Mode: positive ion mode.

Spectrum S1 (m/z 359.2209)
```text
133.101 | 100 "C10H13+"
107.085 | 84 "C8H11+"
341.211 | 82 "C22H29O3+ loss of H2O"
93.070 | 75 "C7H9+"
105.070 | 66 "C8H9+"
119.085 | 63 "C9H11+"
81.070 | 55 "C6H9+"
147.117 | 54 "C11H15+"
145.101 | 53 "C11H13+"
175.112 | 52 "C12H15O+ loss of C10H16O3"
161.096 | 52 "C11H13O+ loss of C11H18O3"
359.223 | 51 "precursor"
135.080 | 51 "C9H11O+"
121.101 | 46 "C9H13+"
95.085 | 43 "C7H11+"
121.065 | 43 "C8H9O+"
147.080 | 43 "C10H11O+"
149.096 | 43 "C10H13O+"
323.200 | 43 "C22H27O2+ loss of 2 H2O"
157.101 | 35 "C12H13+"
171.117 | 32 "C13H15+ loss of C9H16O4"
153.091 | 31 "C9H13O2+"
109.101 | 30 "C8H13+"
79.054 | 29 "C6H7+"
135.116 | 28 "C10H15+"
91.054 | 27 "C7H7+"
95.049 | 27 "C6H7O+"
131.086 | 27 "C10H11+"
125.060 | 26 "C7H9O2+"
109.065 | 25 "C7H9O+"
143.086 | 24 "C11H11+"
179.107 | 24 "C11H15O2+ loss of C11H16O2"
173.096 | 24 "C12H13O+ loss of C10H18O3"
67.055 | 23 "C5H7+"
173.133 | 22 "C13H17+ loss of C9H14O4"
299.201 | 21 "C20H27O2+ loss of C2H4O2"
```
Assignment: The ion is C22H31O4+. Elutes at 3.6 min.

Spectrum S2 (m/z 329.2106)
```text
311.200 | 100 "C21H27O2+ loss of H2O"
329.211 | 57 "precursor"
135.080 | 43 "C9H11O+ loss of C12H18O2"
95.085 | 16 "C7H11+"
107.085 | 16 "C8H11+"
149.096 | 15 "C10H13O+ loss of C11H16O2"
81.070 | 15 "C6H9+"
93.070 | 15 "C7H9+"
121.065 | 13 "C8H9O+"
312.203 | 13
121.101 | 12 "C9H13+"
147.080 | 11 "C10H11O+ loss of C11H18O2"
105.070 | 10 "C8H9+"
133.101 | 10 "C10H13+ loss of C11H16O3"
163.112 | 10 "C11H15O+ loss of C10H14O2"
145.101 | 10 "C11H13+ loss of C10H16O3"
131.085 | 9 "C10H11+ loss of C11H18O3"
89.060 | 9
161.060 | 9 "C10H9O2+ loss of C11H20O"
119.085 | 9 "C9H11+"
161.096 | 9 "C11H13O+ loss of C10H16O2"
95.049 | 8 "C6H7O+"
283.205 | 8 "C20H27O+ loss of CH2O2"
79.054 | 8 "C6H7+"
293.190 | 7 "C21H25O+ loss of 2 H2O"
81.034 | 7 "C5H5O+"
69.070 | 7 "C5H9+"
109.101 | 7 "C8H13+"
259.133 | 7 "C16H19O3+ loss of C5H10"
185.096 | 7 "C13H13O+ loss of C8H16O2"
73.029 | 6 "C3H5O2+"
107.049 | 6 "C7H7O+"
173.096 | 6 "C12H13O+ loss of C9H16O2"
143.085 | 6 "C11H11+ loss of C10H18O3"
67.055 | 6 "C5H7+"
135.117 | 6 "C10H15+ loss of C11H14O3"
```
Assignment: The ion is C21H29O3+. Elutes at 3.6 min.

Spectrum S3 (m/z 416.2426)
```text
163.112 | 100 "C11H15O+"
135.080 | 69 "C9H11O+"
89.060 | 56
133.086 | 40
149.096 | 31 "C10H13O+"
237.110 | 26
73.029 | 25 "C3H5O2+"
121.065 | 25 "C8H9O+"
145.101 | 22 "C11H13+"
385.199 | 20 "C23H29O5+ loss of CH5N"
119.086 | 18 "C9H11+"
135.117 | 14 "C10H15+"
398.234 | 11 "C24H32NO4+ loss of H2O"
95.086 | 11 "C7H11+"
138.055 | 11 "C7H8NO2+"
416.244 | 10 "precursor"
352.227 | 10 "C23H30NO2+ loss of CH2O2 + H2O"
133.101 | 8 "C10H13+"
95.049 | 8 "C6H7O+"
249.109 | 7
166.086 | 7 "C9H12NO2+"
205.083 | 7
107.085 | 7 "C8H11+"
93.070 | 6 "C7H9+"
109.101 | 6 "C8H13+"
177.112 | 6
81.070 | 6 "C6H9+"
371.226 | 6
105.070 | 6 "C8H9+"
107.049 | 6 "C7H7O+"
81.033 | 6 "C5H5O+"
164.115 | 6
212.091 | 5 "C10H14NO4+"
87.044 | 5 "C4H7O2+"
159.117 | 5 "C12H15+"
131.085 | 5 "C10H11+"
```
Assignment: Ion C24H34NO5+, likely [M+H]+ of C24H33NO5; structure open. Elutes at 3.6 min.

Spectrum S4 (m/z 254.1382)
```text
87.044 | 100 "C4H7O2+ loss of C9H13NO2"
254.139 | 73 "precursor"
208.133 | 64 "C12H18NO2+ loss of CH2O2"
138.055 | 19 "C7H8NO2+ loss of C6H12O2"
236.129 | 17 "C13H18NO3+ loss of H2O"
121.101 | 15 "C9H13+ loss of C4H7NO4"
95.086 | 10 "C7H11+ loss of C6H9NO4"
131.070 | 10 "C6H11O3+ loss of C7H9NO"
219.123 | 10
83.086 | 9 "C6H11+ loss of C7H9NO4"
109.101 | 9 "C8H13+ loss of C5H7NO4"
237.185 | 8
180.138 | 7 "C11H18NO+ loss of C2H2O3"
195.138 | 7 "C12H19O2+ loss of CHNO2"
123.117 | 6 "C9H15+ loss of C4H5NO4"
81.070 | 6 "C6H9+ loss of C7H11NO4"
184.061 | 6 "C8H10NO4+ loss of C5H10"
69.070 | 4
166.050 | 4
67.055 | 3
151.097 | 3
218.119 | 3
191.179 | 3
89.060 | 3
73.029 | 2
55.055 | 2
59.050 | 2
133.101 | 2
226.144 | 2
93.069 | 2
135.117 | 2
209.136 | 2
103.039 | 2
124.039 | 2
79.054 | 2
194.944 | 2
```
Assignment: The ion is C13H20NO4+. Elutes at 3.6 min.

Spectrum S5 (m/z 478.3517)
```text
478.352 | 100 "precursor"
116.071 | 98 "C5H10NO2+"
135.080 | 60 "C9H11O+"
460.343 | 46 "C28H46NO4+ loss of H2O"
442.331 | 37 "C28H44NO3+ loss of 2 H2O"
104.071 | 23 "C4H10NO2+"
132.066 | 19 "C5H10NO3+"
133.065 | 17 "C9H9O+"
163.112 | 17 "C11H15O+"
136.084 | 17
107.049 | 15 "C7H7O+"
460.271 | 15
86.060 | 14 "C4H8NO+"
95.085 | 13 "C7H11+"
81.034 | 13 "C5H5O+"
81.070 | 11 "C6H9+"
149.096 | 10 "C10H13O+"
145.101 | 10 "C11H13+"
121.101 | 10 "C9H13+"
184.073 | 10
95.049 | 9 "C6H7O+"
107.086 | 8 "C8H11+"
135.117 | 6 "C10H15+"
224.128 | 5 "C12H18NO3+"
105.070 | 5 "C8H9+"
134.081 | 5 "C5H12NO3+"
121.065 | 5 "C8H9O+"
56.050 | 5 "C3H6N+"
79.054 | 5 "C6H7+"
123.117 | 5 "C9H15+"
442.270 | 4
89.060 | 4
205.194 | 4 "C15H25+"
133.101 | 4
161.096 | 4
93.070 | 4
```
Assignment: The ion is C28H48NO5+. Elutes at 3.7 min.

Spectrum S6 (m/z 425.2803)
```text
135.080 | 100 "C9H11O+"
425.281 | 66 "precursor"
163.112 | 54 "C11H15O+"
145.101 | 41 "C11H13+"
149.096 | 36 "C10H13O+"
407.267 | 33
221.129 | 28 "C12H17N2O2+"
121.065 | 24 "C8H9O+"
107.086 | 22 "C8H11+"
93.070 | 19 "C7H9+"
113.000 | 18
133.102 | 18 "C10H13+"
95.086 | 18 "C7H11+"
98.060 | 17 "C5H8NO+"
193.098 | 17 "C10H13N2O2+"
109.102 | 16 "C8H13+"
81.070 | 15 "C6H9+"
121.101 | 14 "C9H13+"
159.118 | 14
249.160 | 13 "C14H21N2O2+ loss of C12H16O"
81.034 | 13 "C5H5O+"
119.086 | 13 "C9H11+"
69.070 | 8 "C5H9+"
105.070 | 7 "C8H9+"
150.092 | 7 "C9H12NO+"
70.066 | 7 "C4H8N+"
75.045 | 7 "C3H7O2+"
275.176 | 7 "C16H23N2O2+ loss of C10H14O"
131.086 | 7 "C10H11+"
135.117 | 7 "C10H15+"
95.050 | 6 "C6H7O+"
263.179 | 6 "C20H23+ loss of C6H14N2O3"
305.223 | 6 "C18H29N2O2+ loss of C8H8O"
67.055 | 6 "C5H7+"
381.253 | 6 "C24H33N2O2+ loss of C2H4O"
397.286 | 6 "C25H37N2O2+ loss of CO"
```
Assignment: The ion is C26H37N2O3+. Elutes at 3.7 min.

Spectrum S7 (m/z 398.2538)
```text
135.080 | 100 "C9H11O+"
93.070 | 28 "C7H9+"
81.034 | 25 "C5H5O+"
107.049 | 24 "C7H7O+"
107.086 | 22 "C8H11+"
121.065 | 22 "C8H9O+"
105.070 | 21 "C8H9+"
81.070 | 20 "C6H9+"
95.086 | 17 "C7H11+"
121.101 | 15 "C9H13+"
145.101 | 15 "C11H13+"
79.054 | 15 "C6H7+"
133.101 | 15 "C10H13+"
95.049 | 14 "C6H7O+"
149.096 | 14 "C10H13O+"
119.086 | 14 "C9H11+"
131.086 | 14 "C10H11+"
163.112 | 13 "C11H15O+"
363.216 | 12 "C21H31O5+ loss of H2O + NH3"
91.054 | 11 "C7H7+"
73.029 | 11 "C3H5O2+"
89.060 | 10
117.070 | 9 "C9H9+"
161.096 | 9 "C11H13O+"
109.101 | 8 "C8H13+"
147.080 | 8 "C10H11O+"
135.116 | 8 "C10H15+"
143.086 | 8 "C11H11+"
213.112 | 8 "C11H17O4+ loss of C10H19NO2"
137.096 | 7 "C9H13O+"
147.117 | 7 "C11H15+"
67.055 | 7 "C5H7+"
136.084 | 7
133.086 | 6
165.091 | 6 "C10H13O2+"
69.070 | 6 "C5H9+"
```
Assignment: Ion C21H36NO6+, likely [M+NH4]+ of C21H32O6; structure open. Elutes at 3.7 min.

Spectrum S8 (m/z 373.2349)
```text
373.235 | 100 "precursor"
223.131 | 26 "C11H20NaO3+ loss of C10H14O"
193.120 | 6 "C10H18NaO2+ loss of C11H16O2"
224.134 | 2
89.060 | 1
133.086 | 1
73.029 | 1
135.080 | 1
```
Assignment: The ion is C21H34NaO4+. Elutes at 3.7 min.

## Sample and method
Source given for the study: environmental samples
Mass spectrometer: Q Exactive
Preparation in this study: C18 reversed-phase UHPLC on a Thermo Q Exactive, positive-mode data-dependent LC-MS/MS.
Study design: Untargeted LC-MS/MS metabolomics of environmental samples from the Earth Microbiome Project 500 (EMP500) sample set. The runs are samples spread over plates, plus blanks, washes and standard mixes.
Run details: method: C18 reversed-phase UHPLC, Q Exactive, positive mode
Project: EMP 500 Metabolomics
